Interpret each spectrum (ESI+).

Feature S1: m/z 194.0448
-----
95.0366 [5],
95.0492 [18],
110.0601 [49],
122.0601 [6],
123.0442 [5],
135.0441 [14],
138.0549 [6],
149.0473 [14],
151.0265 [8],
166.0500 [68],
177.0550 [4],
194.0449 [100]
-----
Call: The ion is C9H8NO4+. May be an in-source fragment. (p = 1.00). tR 115 s.
Peak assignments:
  194.0449 = C9H8NO4+ (precursor)
  166.0500 = C8H8NO3+ loss of CO
  151.0265 = C7H5NO3+•
  149.0473 = C8H7NO2+•
  138.0549 = C7H8NO2+ loss of C2O2
  135.0441 = C8H7O2+ loss of CHNO2
  123.0442 = C7H7O2+ loss of C2HNO2
  122.0601 = C7H8NO+ loss of C2O3
  110.0601 = C6H8NO+ loss of C3O3
  95.0492 = C6H7O+ loss of C3HNO3

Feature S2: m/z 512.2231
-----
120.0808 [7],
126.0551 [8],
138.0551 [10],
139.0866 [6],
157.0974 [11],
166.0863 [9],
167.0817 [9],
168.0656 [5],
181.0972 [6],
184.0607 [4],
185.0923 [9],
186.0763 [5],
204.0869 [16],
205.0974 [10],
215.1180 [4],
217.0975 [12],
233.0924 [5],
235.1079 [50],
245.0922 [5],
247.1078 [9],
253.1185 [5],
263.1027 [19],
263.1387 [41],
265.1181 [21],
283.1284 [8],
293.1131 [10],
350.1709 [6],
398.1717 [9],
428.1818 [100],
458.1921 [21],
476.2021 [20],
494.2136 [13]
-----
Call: C23H34N3O10+; most likely C23H33N3O10 as [M+H]+. No structure assigned. Class: Carboxylic acids and derivatives. (p = 0.91). tR 115 s.
Chance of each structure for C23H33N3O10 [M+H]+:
  O=C(O)C(Cc1ccccc1)NC(=O)C1CCCN1C(=O)C(CO)NCC(=O)C(O)C(O)C(O)CO (in silico) 21%
  something else 79%
Peak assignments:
  494.2136 = C23H32N3O9+ loss of H2O
  476.2021 = C23H30N3O8+ loss of 2 H2O
  458.1921 = C23H28N3O7+ loss of 3 H2O
  428.1818 = C22H26N3O6+ loss of CH8O4
  398.1717 = C21H24N3O5+
  350.1709 = C17H24N3O5+
  293.1131 = C14H17N2O5+
  283.1284 = C13H19N2O5+
  265.1181 = C13H17N2O4+
  263.1387 = C14H19N2O3+
  263.1027 = C13H15N2O4+
  253.1185 = C12H17N2O4+
  247.1078 = C13H15N2O3+
  245.0922 = C13H13N2O3+
  235.1079 = C12H15N2O3+
  233.0924 = C12H13N2O3+
  217.0975 = C12H13N2O2+
  215.1180 = C13H15N2O+
  205.0974 = C11H13N2O2+
  204.0869 = C8H14NO5+
  186.0763 = C8H12NO4+
  185.0923 = C8H13N2O3+
  184.0607 = C8H10NO4+
  181.0972 = C9H13N2O2+
  168.0656 = C8H10NO3+
  167.0817 = C8H11N2O2+
  166.0863 = C9H12NO2+
  157.0974 = C7H13N2O2+
  139.0866 = C7H11N2O+
  138.0551 = C7H8NO2+
  126.0551 = C6H8NO2+
  120.0808 = C8H10N+

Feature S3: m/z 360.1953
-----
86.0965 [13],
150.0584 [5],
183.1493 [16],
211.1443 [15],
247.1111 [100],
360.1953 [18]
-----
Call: The ion is C16H30N3O4S+. May be an in-source fragment. (p = 1.00). tR 123 s.
Peak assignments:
  360.1953 = C16H30N3O4S+ (precursor)
  247.1111 = C10H19N2O3S+
  211.1443 = C11H19N2O2+
  183.1493 = C10H19N2O+
  150.0584 = C5H12NO2S+
  86.0965 = C5H12N+

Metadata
Source: Zea mays, Bacillus subtilis
Instrument: Q-Exactive
Preparation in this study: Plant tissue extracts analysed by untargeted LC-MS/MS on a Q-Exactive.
Run details: time: time point T2; material: seed
Project: Corn Time Laps II
